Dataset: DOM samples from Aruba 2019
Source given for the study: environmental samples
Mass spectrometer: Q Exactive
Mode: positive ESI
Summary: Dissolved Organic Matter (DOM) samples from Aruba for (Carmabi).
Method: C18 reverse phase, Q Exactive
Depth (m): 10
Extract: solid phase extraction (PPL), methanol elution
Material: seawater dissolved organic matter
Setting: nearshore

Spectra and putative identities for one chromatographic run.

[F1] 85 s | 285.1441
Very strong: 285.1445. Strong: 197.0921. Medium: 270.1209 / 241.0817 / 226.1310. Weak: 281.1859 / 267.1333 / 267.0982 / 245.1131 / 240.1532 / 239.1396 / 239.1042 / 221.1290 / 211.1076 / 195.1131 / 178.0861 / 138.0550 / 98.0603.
[M+H]+ of C13H20N2O5: Palythene, CC=CNC1=C(OC)C(=NCC(=O)O)CC(O)(CO)C1.
Possible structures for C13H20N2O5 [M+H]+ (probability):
  Palythene, CC=CNC1=C(OC)C(=NCC(=O)O)CC(O)(CO)C1, p=95%
  other, p=5%
Assigned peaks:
  98.0603 = C5H8NO+ (loss of C8H13NO4)
  138.0550 = C7H8NO2+ (loss of C6H13NO3)
  195.1131 = C10H15N2O2+ (loss of C3H6O3)
  197.0921 = C9H13N2O3+ (loss of C4H8O2)
  226.1310 = C11H18N2O3+•
  239.1396 = C12H19N2O3+ (loss of CH2O2)
  241.0817 = C10H13N2O5+ (loss of C3H8)
  245.1131 = C10H17N2O5+ (loss of C3H4)
  267.1333 = C13H19N2O4+ (loss of H2O)
  270.1209 = C12H18N2O5+•
  285.1445 = C13H21N2O5+ precursor

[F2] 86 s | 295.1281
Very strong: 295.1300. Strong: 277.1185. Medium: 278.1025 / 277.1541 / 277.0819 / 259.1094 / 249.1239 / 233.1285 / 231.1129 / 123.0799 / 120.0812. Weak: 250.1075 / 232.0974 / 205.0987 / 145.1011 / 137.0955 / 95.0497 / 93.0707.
The ion is C14H19N2O5+.
Assigned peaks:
  93.0707 = C7H9+
  95.0497 = C6H7O+
  120.0812 = C8H10N+ (loss of C6H9NO5)
  123.0799 = C8H11O+ (loss of C6H8N2O4)
  137.0955 = C9H13O+ (loss of C5H6N2O4)
  145.1011 = C11H13+ (loss of C3H6N2O5)
  231.1129 = C13H15N2O2+ (loss of CH2O2 + H2O)
  232.0974 = C13H14NO3+ (loss of CH5NO2)
  233.1285 = C13H17N2O2+ (loss of CH2O3)
  249.1239 = C13H17N2O3+ (loss of CH2O2)
  250.1075 = C13H16NO4+ (loss of CH3NO)
  277.1185 = C14H17N2O4+ (loss of H2O)
  278.1025 = C14H16NO5+ (loss of NH3)
  295.1300 = C14H19N2O5+ precursor

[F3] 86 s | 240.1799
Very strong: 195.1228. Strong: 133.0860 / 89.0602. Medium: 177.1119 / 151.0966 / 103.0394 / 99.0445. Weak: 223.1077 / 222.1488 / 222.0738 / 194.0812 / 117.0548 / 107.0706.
C10H26NO5+; most likely C10H22O5 as [M+NH4]+. No structure assigned. Class: Organooxygen compounds.
Possible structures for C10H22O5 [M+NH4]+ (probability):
  3,6,9,12-Tetraoxatetradecan-1-ol, CCOCCOCCOCCOCCO, p=43%
  other, p=57%
Assigned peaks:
  89.0602 = C4H9O2+ (loss of C6H17NO3)
  99.0445 = C5H7O2+ (loss of C5H19NO3)
  103.0394 = C4H7O3+ (loss of C6H19NO2)
  107.0706 = C4H11O3+ (loss of C6H15NO2)
  117.0548 = C5H9O3+ (loss of C5H17NO2)
  151.0966 = C6H15O4+ (loss of C4H11NO)
  177.1119 = C8H17O4+ (loss of C2H9NO)
  195.1228 = C8H19O5+ (loss of C2H7N)

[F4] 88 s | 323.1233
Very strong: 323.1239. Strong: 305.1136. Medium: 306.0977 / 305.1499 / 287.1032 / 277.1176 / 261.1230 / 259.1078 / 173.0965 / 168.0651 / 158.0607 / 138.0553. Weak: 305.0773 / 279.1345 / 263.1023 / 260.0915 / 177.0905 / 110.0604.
The ion is C15H19N2O6+.
Assigned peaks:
  110.0604 = C6H8NO+
  138.0553 = C7H8NO2+ (loss of C8H11NO4)
  158.0607 = C10H8NO+ (loss of C5H11NO5)
  168.0651 = C8H10NO3+ (loss of C7H9NO3)
  173.0965 = C12H13O+ (loss of C3H6N2O5)
  177.0905 = C11H13O2+ (loss of C4H6N2O4)
  259.1078 = C14H15N2O3+ (loss of CH2O2 + H2O)
  260.0915 = C14H14NO4+ (loss of CH5NO2)
  261.1230 = C14H17N2O3+ (loss of CH2O3)
  263.1023 = C13H15N2O4+ (loss of C2H4O2)
  277.1176 = C14H17N2O4+ (loss of CH2O2)
  279.1345 = C14H19N2O4+ (loss of CO2)
  287.1032 = C15H15N2O4+ (loss of 2 H2O)
  305.1136 = C15H17N2O5+ (loss of H2O)
  306.0977 = C15H16NO6+ (loss of NH3)
  323.1239 = C15H19N2O6+ precursor

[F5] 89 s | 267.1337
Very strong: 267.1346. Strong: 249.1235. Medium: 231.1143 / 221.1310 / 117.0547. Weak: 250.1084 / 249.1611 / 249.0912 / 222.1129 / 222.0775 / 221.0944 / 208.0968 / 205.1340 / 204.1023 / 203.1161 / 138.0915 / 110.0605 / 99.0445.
Best ion formula, uncertain: C13H19N2O4+.
Assigned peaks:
  99.0445 = C5H7O2+ (loss of C8H12N2O2)
  110.0605 = C6H8NO+ (loss of C7H11NO3)
  117.0547 = C5H9O3+ (loss of C8H10N2O)
  138.0915 = C8H12NO+ (loss of C5H7NO3)
  204.1023 = C12H14NO2+ (loss of CH5NO2)
  205.1340 = C12H17N2O+ (loss of CH2O3)
  208.0968 = C11H14NO3+ (loss of C2H5NO)
  222.1129 = C12H16NO3+ (loss of CH3NO)
  249.1235 = C13H17N2O3+ (loss of H2O)
  250.1084 = C13H16NO4+ (loss of NH3)
  267.1346 = C13H19N2O4+ precursor

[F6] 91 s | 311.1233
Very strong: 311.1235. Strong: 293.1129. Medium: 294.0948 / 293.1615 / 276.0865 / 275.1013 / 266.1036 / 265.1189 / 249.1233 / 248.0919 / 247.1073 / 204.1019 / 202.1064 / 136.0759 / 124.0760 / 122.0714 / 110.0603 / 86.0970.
The ion is C14H19N2O6+.
Assigned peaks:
  86.0970 = C5H12N+
  110.0603 = C6H8NO+
  124.0760 = C7H10NO+ (loss of C7H9NO5)
  136.0759 = C8H10NO+ (loss of C6H9NO5)
  204.1019 = C12H14NO2+ (loss of C2H5NO4)
  247.1073 = C13H15N2O3+ (loss of CH2O2 + H2O)
  248.0919 = C13H14NO4+ (loss of CH5NO2)
  249.1233 = C13H17N2O3+ (loss of CH2O3)
  265.1189 = C13H17N2O4+ (loss of CH2O2)
  276.0865 = C14H14NO5+ (loss of H2O + NH3)
  293.1129 = C14H17N2O5+ (loss of H2O)
  311.1235 = C14H19N2O6+ precursor

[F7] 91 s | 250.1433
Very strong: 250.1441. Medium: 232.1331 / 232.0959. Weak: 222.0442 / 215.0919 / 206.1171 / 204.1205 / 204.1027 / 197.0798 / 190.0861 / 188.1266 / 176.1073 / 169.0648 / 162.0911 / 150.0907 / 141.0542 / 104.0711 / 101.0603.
The ion is C14H20NO3+.
Assigned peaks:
  101.0603 = C5H9O2+ (loss of C9H11NO)
  104.0711 = C4H10NO2+ (loss of C10H10O)
  141.0542 = C7H9O3+ (loss of C7H11N)
  150.0907 = C9H12NO+ (loss of C5H8O2)
  162.0911 = C10H12NO+ (loss of C4H8O2)
  169.0648 = C12H9O+ (loss of C2H11NO2)
  176.1073 = C11H14NO+ (loss of C3H6O2)
  190.0861 = C11H12NO2+ (loss of C3H8O)
  204.1027 = C12H14NO2+ (loss of C2H6O)
  206.1171 = C12H16NO2+ (loss of C2H4O)
  232.1331 = C14H18NO2+ (loss of H2O)
  250.1441 = C14H20NO3+ precursor

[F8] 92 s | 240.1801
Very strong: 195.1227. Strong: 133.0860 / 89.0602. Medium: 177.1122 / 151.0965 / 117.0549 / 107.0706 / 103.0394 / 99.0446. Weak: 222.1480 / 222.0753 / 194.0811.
C10H26NO5+; most likely C10H22O5 as [M+NH4]+. No structure assigned.
Possible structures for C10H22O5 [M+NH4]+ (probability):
  3,6,9,12-Tetraoxatetradecan-1-ol, CCOCCOCCOCCOCCO, p=43%
  other, p=57%
Assigned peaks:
  89.0602 = C4H9O2+ (loss of C6H17NO3)
  99.0446 = C5H7O2+ (loss of C5H19NO3)
  103.0394 = C4H7O3+ (loss of C6H19NO2)
  107.0706 = C4H11O3+ (loss of C6H15NO2)
  117.0549 = C5H9O3+ (loss of C5H17NO2)
  151.0965 = C6H15O4+ (loss of C4H11NO)
  177.1122 = C8H17O4+ (loss of C2H9NO)
  195.1227 = C8H19O5+ (loss of C2H7N)

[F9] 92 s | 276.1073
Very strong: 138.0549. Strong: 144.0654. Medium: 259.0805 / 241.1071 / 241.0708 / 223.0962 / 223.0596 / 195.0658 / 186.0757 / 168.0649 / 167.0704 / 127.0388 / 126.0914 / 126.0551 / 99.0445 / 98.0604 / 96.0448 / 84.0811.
The ion is C11H18NO7+. Class: Organooxygen compounds.
Assigned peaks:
  84.0811 = C5H10N+ (loss of C6H8O7)
  96.0448 = C5H6NO+ (loss of C6H12O6)
  98.0604 = C5H8NO+ (loss of C6H10O6)
  99.0445 = C5H7O2+ (loss of C6H11NO5)
  126.0551 = C6H8NO2+ (loss of C5H10O5)
  126.0914 = C7H12NO+ (loss of C4H6O6)
  127.0388 = C6H7O3+ (loss of C5H11NO4)
  138.0549 = C7H8NO2+ (loss of C4H10O5)
  144.0654 = C6H10NO3+ (loss of C5H8O4)
  167.0704 = C9H11O3+ (loss of C2H7NO4)
  168.0649 = C8H10NO3+ (loss of C3H8O4)
  186.0757 = C8H12NO4+ (loss of C3H6O3)
  195.0658 = C10H11O4+ (loss of CH7NO3)
  223.0596 = C11H11O5+ (loss of 2 H2O + NH3)
  241.0708 = C11H13O6+ (loss of H2O + NH3)
  259.0805 = C11H15O7+ (loss of NH3)

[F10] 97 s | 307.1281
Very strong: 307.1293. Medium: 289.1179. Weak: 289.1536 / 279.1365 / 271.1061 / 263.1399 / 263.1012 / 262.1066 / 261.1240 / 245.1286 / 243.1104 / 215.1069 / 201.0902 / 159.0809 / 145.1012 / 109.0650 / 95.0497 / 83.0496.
The ion is C15H19N2O5+.
Assigned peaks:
  83.0496 = C5H7O+
  95.0497 = C6H7O+
  109.0650 = C7H9O+ (loss of C8H10N2O4)
  145.1012 = C11H13+ (loss of C4H6N2O5)
  159.0809 = C11H11O+ (loss of C4H8N2O4)
  201.0902 = C13H13O2+ (loss of C2H6N2O3)
  215.1069 = C14H15O2+ (loss of CH4N2O3)
  243.1104 = C11H17NO5+•
  245.1286 = C14H17N2O2+ (loss of CH2O3)
  261.1240 = C14H17N2O3+ (loss of CH2O2)
  262.1066 = C14H16NO4+ (loss of CH3NO)
  263.1399 = C14H19N2O3+ (loss of CO2)
  289.1179 = C15H17N2O4+ (loss of H2O)
  307.1293 = C15H19N2O5+ precursor

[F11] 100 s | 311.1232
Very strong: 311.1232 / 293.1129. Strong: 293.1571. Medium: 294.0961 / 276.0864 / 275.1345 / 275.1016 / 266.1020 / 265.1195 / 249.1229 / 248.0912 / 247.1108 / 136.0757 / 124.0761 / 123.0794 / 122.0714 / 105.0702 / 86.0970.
The ion is C14H19N2O6+.
Assigned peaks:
  86.0970 = C5H12N+
  105.0702 = C8H9+
  124.0761 = C7H10NO+ (loss of C7H9NO5)
  136.0757 = C8H10NO+ (loss of C6H9NO5)
  248.0912 = C13H14NO4+ (loss of CH5NO2)
  249.1229 = C13H17N2O3+ (loss of CH2O3)
  266.1020 = C13H16NO5+ (loss of CH3NO)
  276.0864 = C14H14NO5+ (loss of H2O + NH3)
  293.1129 = C14H17N2O5+ (loss of H2O)
  311.1232 = C14H19N2O6+ precursor

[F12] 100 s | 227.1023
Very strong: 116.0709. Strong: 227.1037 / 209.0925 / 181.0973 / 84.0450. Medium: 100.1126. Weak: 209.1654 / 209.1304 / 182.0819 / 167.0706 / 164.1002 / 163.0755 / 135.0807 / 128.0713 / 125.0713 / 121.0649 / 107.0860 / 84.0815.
The ion is C10H15N2O4+.
Assigned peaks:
  84.0450 = C4H6NO+ (loss of C6H9NO3)
  116.0709 = C5H10NO2+ (loss of C5H5NO2)
  181.0973 = C9H13N2O2+ (loss of CH2O2)
  209.0925 = C10H13N2O3+ (loss of H2O)
  227.1037 = C10H15N2O4+ precursor

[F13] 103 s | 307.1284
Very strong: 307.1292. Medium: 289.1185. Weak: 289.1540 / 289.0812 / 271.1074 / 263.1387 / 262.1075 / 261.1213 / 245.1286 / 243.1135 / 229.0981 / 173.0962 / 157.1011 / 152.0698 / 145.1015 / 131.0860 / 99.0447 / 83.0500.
The ion is C15H19N2O5+.
Assigned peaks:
  83.0500 = C5H7O+
  99.0447 = C5H7O2+
  131.0860 = C10H11+ (loss of C5H8N2O5)
  145.1015 = C11H13+ (loss of C4H6N2O5)
  152.0698 = C8H10NO2+ (loss of C7H9NO3)
  157.1011 = C12H13+ (loss of C3H6N2O5)
  173.0962 = C12H13O+ (loss of C3H6N2O4)
  229.0981 = C13H13N2O2+ (loss of C2H6O3)
  243.1135 = C14H15N2O2+ (loss of CH2O2 + H2O)
  245.1286 = C14H17N2O2+ (loss of CH2O3)
  262.1075 = C14H16NO4+ (loss of CH3NO)
  263.1387 = C14H19N2O3+ (loss of CO2)
  271.1074 = C15H15N2O3+ (loss of 2 H2O)
  289.1185 = C15H17N2O4+ (loss of H2O)
  307.1292 = C15H19N2O5+ precursor

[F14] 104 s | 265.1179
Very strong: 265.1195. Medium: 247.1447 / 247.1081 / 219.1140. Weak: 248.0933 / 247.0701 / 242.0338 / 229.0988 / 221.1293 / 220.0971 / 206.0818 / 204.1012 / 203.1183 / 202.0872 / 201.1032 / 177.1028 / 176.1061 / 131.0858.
The ion is C13H17N2O4+.
Assigned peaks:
  131.0858 = C10H11+ (loss of C3H6N2O4)
  177.1028 = C10H13N2O+ (loss of C3H4O3)
  201.1032 = C12H13N2O+ (loss of CH2O2 + H2O)
  202.0872 = C12H12NO2+ (loss of CH5NO2)
  203.1183 = C12H15N2O+ (loss of CH2O3)
  204.1012 = C12H14NO2+ (loss of CH3NO2)
  206.0818 = C11H12NO3+ (loss of C2H5NO)
  219.1140 = C12H15N2O2+ (loss of CH2O2)
  220.0971 = C12H14NO3+ (loss of CH3NO)
  221.1293 = C12H17N2O2+ (loss of CO2)
  247.1081 = C13H15N2O3+ (loss of H2O)
  265.1195 = C13H17N2O4+ precursor

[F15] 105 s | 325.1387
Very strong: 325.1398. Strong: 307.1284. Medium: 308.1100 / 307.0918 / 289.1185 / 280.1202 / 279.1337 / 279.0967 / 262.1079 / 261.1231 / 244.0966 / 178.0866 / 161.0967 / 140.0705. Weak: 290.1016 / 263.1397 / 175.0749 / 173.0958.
The ion is C15H21N2O6+.
Assigned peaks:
  140.0705 = C7H10NO2+ (loss of C8H11NO4)
  161.0967 = C11H13O+ (loss of C4H8N2O5)
  173.0958 = C12H13O+ (loss of C3H8N2O5)
  175.0749 = C11H11O2+ (loss of C4H10N2O4)
  178.0866 = C10H12NO2+ (loss of C5H9NO4)
  244.0966 = C14H14NO3+ (loss of CH7NO3)
  261.1231 = C14H17N2O3+ (loss of CH2O2 + H2O)
  262.1079 = C14H16NO4+ (loss of CH5NO2)
  263.1397 = C14H19N2O3+ (loss of CH2O3)
  279.1337 = C14H19N2O4+ (loss of CH2O2)
  289.1185 = C15H17N2O4+ (loss of 2 H2O)
  290.1016 = C15H16NO5+ (loss of H2O + NH3)
  307.1284 = C15H19N2O5+ (loss of H2O)
  325.1398 = C15H21N2O6+ precursor

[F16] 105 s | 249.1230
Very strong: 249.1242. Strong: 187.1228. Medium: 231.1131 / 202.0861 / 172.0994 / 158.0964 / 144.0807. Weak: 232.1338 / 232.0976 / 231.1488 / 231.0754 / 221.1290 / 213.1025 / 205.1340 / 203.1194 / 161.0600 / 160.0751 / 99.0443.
The ion is C13H17N2O3+.
Assigned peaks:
  99.0443 = C5H7O2+ (loss of C8H10N2O)
  144.0807 = C10H10N+ (loss of C3H7NO3)
  158.0964 = C11H12N+ (loss of C2H5NO3)
  160.0751 = C10H10NO+ (loss of C3H7NO2)
  161.0600 = C10H9O2+ (loss of C3H8N2O)
  172.0994 = C11H12N2+•
  187.1228 = C12H15N2+ (loss of CH2O3)
  202.0861 = C12H12NO2+ (loss of CH5NO)
  205.1340 = C12H17N2O+ (loss of CO2)
  213.1025 = C13H13N2O+ (loss of 2 H2O)
  221.1290 = C12H17N2O2+ (loss of CO)
  231.1131 = C13H15N2O2+ (loss of H2O)
  232.0976 = C13H14NO3+ (loss of NH3)
  249.1242 = C13H17N2O3+ precursor

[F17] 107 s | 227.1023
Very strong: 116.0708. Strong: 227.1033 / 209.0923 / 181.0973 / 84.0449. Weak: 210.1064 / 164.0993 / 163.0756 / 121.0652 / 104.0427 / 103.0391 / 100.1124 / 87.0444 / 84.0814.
C10H15N2O4+; most likely C10H14N2O4 as [M+H]+. No structure assigned. Class: Carboxylic acids and derivatives.
Assigned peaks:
  84.0449 = C4H6NO+ (loss of C6H9NO3)
  116.0708 = C5H10NO2+ (loss of C5H5NO2)
  181.0973 = C9H13N2O2+ (loss of CH2O2)
  209.0923 = C10H13N2O3+ (loss of H2O)
  227.1033 = C10H15N2O4+ precursor

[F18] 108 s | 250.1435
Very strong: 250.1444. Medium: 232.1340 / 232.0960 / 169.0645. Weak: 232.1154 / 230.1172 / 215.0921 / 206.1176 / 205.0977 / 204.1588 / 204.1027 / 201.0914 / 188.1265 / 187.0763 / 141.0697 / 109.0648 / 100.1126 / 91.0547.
The ion is C14H20NO3+.
Assigned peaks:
  91.0547 = C7H7+ (loss of C7H13NO3)
  100.1126 = C6H14N+ (loss of C8H6O3)
  109.0648 = C7H9O+ (loss of C7H11NO2)
  141.0697 = C11H9+ (loss of C3H11NO3)
  169.0645 = C12H9O+ (loss of C2H11NO2)
  187.0763 = C12H11O2+ (loss of C2H9NO)
  201.0914 = C13H13O2+ (loss of CH7NO)
  204.1027 = C12H14NO2+ (loss of C2H6O)
  206.1176 = C12H16NO2+ (loss of C2H4O)
  232.1340 = C14H18NO2+ (loss of H2O)
  250.1444 = C14H20NO3+ precursor

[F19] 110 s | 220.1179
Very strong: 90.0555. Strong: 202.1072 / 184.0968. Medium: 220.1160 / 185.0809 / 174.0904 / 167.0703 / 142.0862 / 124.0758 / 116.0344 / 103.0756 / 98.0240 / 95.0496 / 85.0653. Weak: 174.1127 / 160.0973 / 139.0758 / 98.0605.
Level 2: pantothenic acid | C9H17NO5 | [M+H]+ | CC(C)(CO)C(O)C(=O)NCCC(=O)O Stereochemistry is not determined.
Assigned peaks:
  85.0653 = C5H9O+ (loss of C4H9NO4)
  90.0555 = C3H8NO2+ (loss of C6H10O3)
  95.0496 = C6H7O+ (loss of C3H11NO4)
  98.0240 = C4H4NO2+ (loss of C5H14O3)
  103.0756 = C5H11O2+ (piece *C(O)C(C)(C)CO)
  116.0344 = C4H6NO3+ (piece *C(=O)NCCC(=O)O)
  124.0758 = C7H10NO+ (loss of C2H8O4)
  142.0862 = C7H12NO2+ (loss of C2H6O3)
  160.0973 = C7H14NO3+ (piece *CNC(=O)C(O)C(C)(C)CO)
  174.1127 = C8H16NO3+ (loss of CH2O2)
  184.0968 = C9H14NO3+ (loss of 2 H2O)
  202.1072 = C9H16NO4+ (loss of H2O)
  220.1160 = C9H18NO5+ precursor

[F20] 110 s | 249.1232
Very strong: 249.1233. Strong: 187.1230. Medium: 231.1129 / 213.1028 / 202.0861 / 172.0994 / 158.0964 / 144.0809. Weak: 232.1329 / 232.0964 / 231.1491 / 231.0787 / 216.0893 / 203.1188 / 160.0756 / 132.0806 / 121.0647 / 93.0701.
The ion is C13H17N2O3+.
Assigned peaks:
  144.0809 = C10H10N+ (loss of C3H7NO3)
  158.0964 = C11H12N+ (loss of C2H5NO3)
  160.0756 = C10H10NO+ (loss of C3H7NO2)
  172.0994 = C11H12N2+•
  187.1230 = C12H15N2+ (loss of CH2O3)
  202.0861 = C12H12NO2+ (loss of CH5NO)
  203.1188 = C12H15N2O+ (loss of CH2O2)
  213.1028 = C13H13N2O+ (loss of 2 H2O)
  231.1129 = C13H15N2O2+ (loss of H2O)
  232.0964 = C13H14NO3+ (loss of NH3)
  249.1233 = C13H17N2O3+ precursor

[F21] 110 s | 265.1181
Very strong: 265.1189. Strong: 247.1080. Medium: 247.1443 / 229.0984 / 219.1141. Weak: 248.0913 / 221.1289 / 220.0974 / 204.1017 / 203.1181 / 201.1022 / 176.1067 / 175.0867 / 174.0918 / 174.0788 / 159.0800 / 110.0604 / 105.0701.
The ion is C13H17N2O4+.
Assigned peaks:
  105.0701 = C8H9+ (loss of C5H8N2O4)
  110.0604 = C6H8NO+ (loss of C7H9NO3)
  159.0800 = C11H11O+ (loss of C2H6N2O3)
  174.0918 = C11H12NO+ (loss of C2H5NO3)
  175.0867 = C10H11N2O+ (loss of C3H6O3)
  176.1067 = C11H14NO+ (loss of C2H3NO3)
  201.1022 = C12H13N2O+ (loss of CH2O2 + H2O)
  203.1181 = C12H15N2O+ (loss of CH2O3)
  204.1017 = C12H14NO2+ (loss of CH3NO2)
  220.0974 = C12H14NO3+ (loss of CH3NO)
  221.1289 = C12H17N2O2+ (loss of CO2)
  247.1080 = C13H15N2O3+ (loss of H2O)
  248.0913 = C13H14NO4+ (loss of NH3)
  265.1189 = C13H17N2O4+ precursor

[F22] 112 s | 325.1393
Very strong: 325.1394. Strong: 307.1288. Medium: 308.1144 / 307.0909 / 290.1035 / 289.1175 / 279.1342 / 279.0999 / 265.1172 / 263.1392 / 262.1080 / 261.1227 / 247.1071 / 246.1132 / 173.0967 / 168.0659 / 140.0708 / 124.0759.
The ion is C15H21N2O6+.
Assigned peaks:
  124.0759 = C7H10NO+
  140.0708 = C7H10NO2+ (loss of C8H11NO4)
  168.0659 = C8H10NO3+ (loss of C7H11NO3)
  173.0967 = C12H13O+ (loss of C3H8N2O5)
  246.1132 = C14H16NO3+ (loss of CH5NO3)
  247.1071 = C13H15N2O3+ (loss of C2H6O3)
  261.1227 = C14H17N2O3+ (loss of CH2O2 + H2O)
  262.1080 = C14H16NO4+ (loss of CH5NO2)
  263.1392 = C14H19N2O3+ (loss of CH2O3)
  279.1342 = C14H19N2O4+ (loss of CH2O2)
  290.1035 = C15H16NO5+ (loss of H2O + NH3)
  307.1288 = C15H19N2O5+ (loss of H2O)
  325.1394 = C15H21N2O6+ precursor

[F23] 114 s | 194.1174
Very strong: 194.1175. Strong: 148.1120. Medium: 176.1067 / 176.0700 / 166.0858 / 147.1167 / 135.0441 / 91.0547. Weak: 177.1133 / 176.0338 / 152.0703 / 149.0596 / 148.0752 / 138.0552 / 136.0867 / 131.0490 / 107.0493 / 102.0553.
C11H16NO2+; most likely C11H15NO2 as [M+H]+. No structure assigned.
Assigned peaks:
  91.0547 = C7H7+ (loss of C4H9NO2)
  102.0553 = C4H8NO2+ (loss of C7H8)
  107.0493 = C7H7O+ (loss of C4H9NO)
  131.0490 = C9H7O+ (loss of C2H9NO)
  135.0441 = C8H7O2+ (loss of C3H9N)
  138.0552 = C7H8NO2+ (loss of C4H8)
  148.0752 = C9H10NO+ (loss of C2H6O)
  148.1120 = C10H14N+ (loss of CH2O2)
  149.0596 = C9H9O2+ (loss of C2H7N)
  152.0703 = C8H10NO2+ (loss of C3H6)
  166.0858 = C9H12NO2+ (loss of C2H4)
  176.1067 = C11H14NO+ (loss of H2O)
  194.1175 = C11H16NO2+ precursor

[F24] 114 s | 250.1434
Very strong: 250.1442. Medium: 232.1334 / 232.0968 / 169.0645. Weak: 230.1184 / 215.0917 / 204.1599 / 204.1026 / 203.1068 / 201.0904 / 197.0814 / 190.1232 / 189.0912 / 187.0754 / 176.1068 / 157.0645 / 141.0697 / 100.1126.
The ion is C14H20NO3+.
Assigned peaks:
  100.1126 = C6H14N+ (loss of C8H6O3)
  141.0697 = C11H9+ (loss of C3H11NO3)
  157.0645 = C11H9O+ (loss of C3H11NO2)
  169.0645 = C12H9O+ (loss of C2H11NO2)
  176.1068 = C11H14NO+ (loss of C3H6O2)
  187.0754 = C12H11O2+ (loss of C2H9NO)
  189.0912 = C12H13O2+ (loss of C2H7NO)
  190.1232 = C12H16NO+ (loss of C2H4O2)
  201.0904 = C13H13O2+ (loss of CH7NO)
  203.1068 = C13H15O2+ (loss of CH5NO)
  204.1026 = C12H14NO2+ (loss of C2H6O)
  232.1334 = C14H18NO2+ (loss of H2O)
  250.1442 = C14H20NO3+ precursor

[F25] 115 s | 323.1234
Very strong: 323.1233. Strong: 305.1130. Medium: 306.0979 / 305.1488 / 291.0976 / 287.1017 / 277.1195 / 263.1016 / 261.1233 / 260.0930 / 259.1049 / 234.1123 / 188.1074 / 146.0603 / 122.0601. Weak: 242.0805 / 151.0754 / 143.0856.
The ion is C15H19N2O6+.
Assigned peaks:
  122.0601 = C7H8NO+
  143.0856 = C11H11+ (loss of C4H8N2O6)
  146.0603 = C9H8NO+ (loss of C6H11NO5)
  151.0754 = C9H11O2+ (loss of C6H8N2O4)
  188.1074 = C12H14NO+ (loss of C3H5NO5)
  234.1123 = C13H16NO3+ (loss of C2H3NO3)
  242.0805 = C14H12NO3+ (loss of CH7NO3)
  259.1049 = C11H17NO6+•
  261.1233 = C14H17N2O3+ (loss of CH2O3)
  291.0976 = C14H15N2O5+ (loss of CH4O)
  305.1130 = C15H17N2O5+ (loss of H2O)
  306.0979 = C15H16NO6+ (loss of NH3)
  323.1233 = C15H19N2O6+ precursor

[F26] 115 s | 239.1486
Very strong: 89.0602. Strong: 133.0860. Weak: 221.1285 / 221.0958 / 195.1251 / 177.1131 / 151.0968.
The ion is C10H23O6+. Class: Organooxygen compounds.
Assigned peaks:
  89.0602 = C4H9O2+ (loss of C6H14O4)
  133.0860 = C6H13O3+ (loss of C4H10O3)

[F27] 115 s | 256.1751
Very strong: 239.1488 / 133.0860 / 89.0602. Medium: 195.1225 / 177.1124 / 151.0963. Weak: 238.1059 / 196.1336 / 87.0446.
[M+NH4]+ of C10H22O6: pentaethylene glycol, OCCOCCOCCOCCOCCO.
Possible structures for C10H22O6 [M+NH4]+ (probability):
  pentaethylene glycol, OCCOCCOCCOCCOCCO, p=91%
  other, p=9%
Assigned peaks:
  89.0602 = C4H9O2+ (piece *CCOCCO)
  133.0860 = C6H13O3+ (piece *CCOCCOCCO)
  151.0963 = C6H15O4+ (piece *OCCOCCOCCO)
  177.1124 = C8H17O4+ (piece *CCOCCOCCOCCO)
  195.1225 = C8H19O5+ (piece *OCCOCCOCCOCCO)
  239.1488 = C10H23O6+ (loss of NH3)

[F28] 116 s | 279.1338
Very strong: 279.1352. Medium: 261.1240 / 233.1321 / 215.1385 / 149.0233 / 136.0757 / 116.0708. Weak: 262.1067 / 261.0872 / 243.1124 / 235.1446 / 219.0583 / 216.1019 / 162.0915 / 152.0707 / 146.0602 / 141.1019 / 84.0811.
The ion is C14H19N2O4+.
Assigned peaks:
  84.0811 = C5H10N+ (loss of C9H9NO4)
  116.0708 = C5H10NO2+ (loss of C9H9NO2)
  136.0757 = C8H10NO+ (loss of C6H9NO3)
  141.1019 = C7H13N2O+ (loss of C7H6O3)
  146.0602 = C9H8NO+ (loss of C5H11NO3)
  149.0233 = C8H5O3+ (loss of C6H14N2O)
  152.0707 = C8H10NO2+ (loss of C6H9NO2)
  162.0915 = C10H12NO+ (loss of C4H7NO3)
  216.1019 = C13H14NO2+ (loss of CH5NO2)
  235.1446 = C13H19N2O2+ (loss of CO2)
  243.1124 = C14H15N2O2+ (loss of 2 H2O)
  261.1240 = C14H17N2O3+ (loss of H2O)
  262.1067 = C14H16NO4+ (loss of NH3)
  279.1352 = C14H19N2O4+ precursor

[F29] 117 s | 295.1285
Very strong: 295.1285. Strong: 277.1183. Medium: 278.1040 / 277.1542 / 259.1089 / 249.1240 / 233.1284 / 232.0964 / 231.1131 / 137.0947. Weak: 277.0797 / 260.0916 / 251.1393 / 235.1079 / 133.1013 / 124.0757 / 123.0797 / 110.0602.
The ion is C14H19N2O5+.
Assigned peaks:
  110.0602 = C6H8NO+ (loss of C8H11NO4)
  123.0797 = C8H11O+ (loss of C6H8N2O4)
  124.0757 = C7H10NO+ (loss of C7H9NO4)
  133.1013 = C10H13+ (loss of C4H6N2O5)
  231.1131 = C13H15N2O2+ (loss of CH2O2 + H2O)
  232.0964 = C13H14NO3+ (loss of CH5NO2)
  233.1284 = C13H17N2O2+ (loss of CH2O3)
  235.1079 = C12H15N2O3+ (loss of C2H4O2)
  249.1240 = C13H17N2O3+ (loss of CH2O2)
  251.1393 = C13H19N2O3+ (loss of CO2)
  259.1089 = C14H15N2O3+ (loss of 2 H2O)
  260.0916 = C14H14NO4+ (loss of H2O + NH3)
  277.1183 = C14H17N2O4+ (loss of H2O)
  295.1285 = C14H19N2O5+ precursor
